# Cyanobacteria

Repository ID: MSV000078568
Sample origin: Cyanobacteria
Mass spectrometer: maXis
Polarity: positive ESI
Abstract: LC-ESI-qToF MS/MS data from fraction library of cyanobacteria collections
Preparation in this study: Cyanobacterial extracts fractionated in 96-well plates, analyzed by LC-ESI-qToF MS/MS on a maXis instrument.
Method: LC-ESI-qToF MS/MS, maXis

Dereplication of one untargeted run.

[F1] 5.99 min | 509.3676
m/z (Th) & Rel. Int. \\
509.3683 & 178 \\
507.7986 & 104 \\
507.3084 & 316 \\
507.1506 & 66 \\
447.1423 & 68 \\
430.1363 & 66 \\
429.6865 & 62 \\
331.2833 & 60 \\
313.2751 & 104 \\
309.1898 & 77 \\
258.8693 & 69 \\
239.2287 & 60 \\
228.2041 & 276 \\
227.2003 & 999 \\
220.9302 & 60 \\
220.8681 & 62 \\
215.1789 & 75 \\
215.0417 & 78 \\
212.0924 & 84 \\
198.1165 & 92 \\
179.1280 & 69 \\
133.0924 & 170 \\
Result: Ion formula C26H53O9+; adduct and structure open. Another ion of the same compound would help confirm this.
Peak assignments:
m/z 179.1280 C8H19O4+
m/z 215.0417 C5H11O9+
m/z 215.1789 C16H23+
m/z 227.2003 C14H27O2+
m/z 309.1898 C14H29O7+
m/z 313.2751 C19H37O3+
m/z 331.2833 C19H39O4+
m/z 509.3683 C26H53O9+ (precursor)

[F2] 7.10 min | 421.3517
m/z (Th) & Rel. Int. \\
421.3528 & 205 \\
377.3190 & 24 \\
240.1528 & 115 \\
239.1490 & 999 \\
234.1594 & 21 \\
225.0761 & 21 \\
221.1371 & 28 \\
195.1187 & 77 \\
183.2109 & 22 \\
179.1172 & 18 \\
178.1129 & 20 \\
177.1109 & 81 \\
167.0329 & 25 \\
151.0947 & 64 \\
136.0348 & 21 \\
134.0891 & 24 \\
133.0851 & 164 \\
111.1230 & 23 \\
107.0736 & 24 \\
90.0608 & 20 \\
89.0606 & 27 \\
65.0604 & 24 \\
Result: Likely formula C23H48O6 ([M+H]+, ion C23H49O6+). Likely class: Organooxygen compounds.
Chance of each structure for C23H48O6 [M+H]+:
2-[2-[2-[2-(2-tridecoxyethoxy)ethoxy]ethoxy]ethoxy]ethanol, CCCCCCCCCCCCCOCCOCCOCCOCCOCCO, p=0.46
CC(C)CC(C)CC(C)CC(C)COCCOCCOCCOCCOCCO, p=0.04
CC(C)CC(C)CCCC(C)CCOCCOCCOCCOCCOCCO, p=0.03
not listed, p=0.47
Peak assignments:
m/z 151.0947 C6H15O4+
m/z 239.1490 C10H23O6+
m/z 421.3528 C23H49O6+ (precursor)

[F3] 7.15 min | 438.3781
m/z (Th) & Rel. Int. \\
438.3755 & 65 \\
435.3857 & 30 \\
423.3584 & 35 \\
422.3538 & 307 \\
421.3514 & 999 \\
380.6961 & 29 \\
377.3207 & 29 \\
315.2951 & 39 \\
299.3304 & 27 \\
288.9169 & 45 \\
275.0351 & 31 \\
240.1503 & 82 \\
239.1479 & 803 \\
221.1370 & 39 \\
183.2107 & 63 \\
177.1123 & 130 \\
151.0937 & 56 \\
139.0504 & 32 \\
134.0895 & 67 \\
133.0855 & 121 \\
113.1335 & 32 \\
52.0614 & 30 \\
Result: Likely formula C23H48O6 ([M+NH4]+, ion C23H52NO6+).
Chance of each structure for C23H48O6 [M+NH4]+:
2-[2-[2-[2-(2-tridecoxyethoxy)ethoxy]ethoxy]ethoxy]ethanol, CCCCCCCCCCCCCOCCOCCOCCOCCOCCO, p=0.37
CCCCCCCCCCC(C)COCCOCCOCCOCCOCCO (in silico), p=0.03
not listed, p=0.60
Peak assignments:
m/z 183.2107 C13H27+
m/z 239.1479 C10H23O6+
m/z 421.3514 C23H49O6+ (loss of NH3)
m/z 438.3755 C23H52NO6+ (precursor)

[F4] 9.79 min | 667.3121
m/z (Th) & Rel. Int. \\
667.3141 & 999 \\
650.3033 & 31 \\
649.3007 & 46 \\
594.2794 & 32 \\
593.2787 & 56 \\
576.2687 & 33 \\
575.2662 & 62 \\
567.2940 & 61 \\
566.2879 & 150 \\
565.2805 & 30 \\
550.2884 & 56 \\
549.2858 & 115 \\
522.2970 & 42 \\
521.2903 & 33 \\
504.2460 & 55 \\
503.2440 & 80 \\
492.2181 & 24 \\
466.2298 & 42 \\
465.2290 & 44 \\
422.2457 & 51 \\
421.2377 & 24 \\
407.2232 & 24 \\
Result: Likely formula C38H42N4O7 ([M+H]+, ion C38H43N4O7+). Likely class: Tetrapyrroles and derivatives.
Chance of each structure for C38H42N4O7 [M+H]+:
C=Cc1c(C)c2cc3nc(c4c5nc(cc6[nH]c(cc1[nH]2)c(C)c6CC)C(C)=C5C(=O)OC4(O)C(=O)OCC)C(CCC(=O)OCC)C3C, p=0.44
COC(=O)CCC1=C(C)C2=NC1=CC1=NC(=Cc3[nH]c(c(=C(C)O)c3C)=CC3=NC(=C2)C(CCC(=O)OC)=C3C)C(C)=C1CCC(=O)OC, p=0.06
CCOC(=O)CC(O)=c1c(C)c2[nH]c1=CC1=NC(=CC3=NC(=CC4=NC(=C2)C(C)=C4CCC(=O)OC)C(CCC(=O)OC)=C3C)C(C)=C1C, p=0.04
not listed, p=0.46
Peak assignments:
m/z 466.2298 C26H32N3O5+
m/z 565.2805 C34H37N4O4+
m/z 575.2662 C35H35N4O4+ (loss of C3H8O3)
m/z 593.2787 C35H37N4O5+ (loss of C3H6O2)
m/z 594.2794 C37H40NO6+ (loss of CH3N3O)
m/z 649.3007 C38H41N4O6+ (loss of H2O)
m/z 667.3141 C38H43N4O7+ (precursor)

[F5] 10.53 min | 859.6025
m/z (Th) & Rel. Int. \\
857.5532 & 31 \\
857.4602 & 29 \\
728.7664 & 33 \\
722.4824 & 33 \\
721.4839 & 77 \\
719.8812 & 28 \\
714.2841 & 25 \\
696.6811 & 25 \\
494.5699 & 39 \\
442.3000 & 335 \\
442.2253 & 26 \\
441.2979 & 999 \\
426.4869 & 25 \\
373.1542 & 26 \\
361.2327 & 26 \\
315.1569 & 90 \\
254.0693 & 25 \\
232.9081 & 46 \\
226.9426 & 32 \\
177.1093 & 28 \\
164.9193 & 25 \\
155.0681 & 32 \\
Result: Ion formula C52H84NaO8+; adduct and structure open. Likely class: Benzene and substituted derivatives.
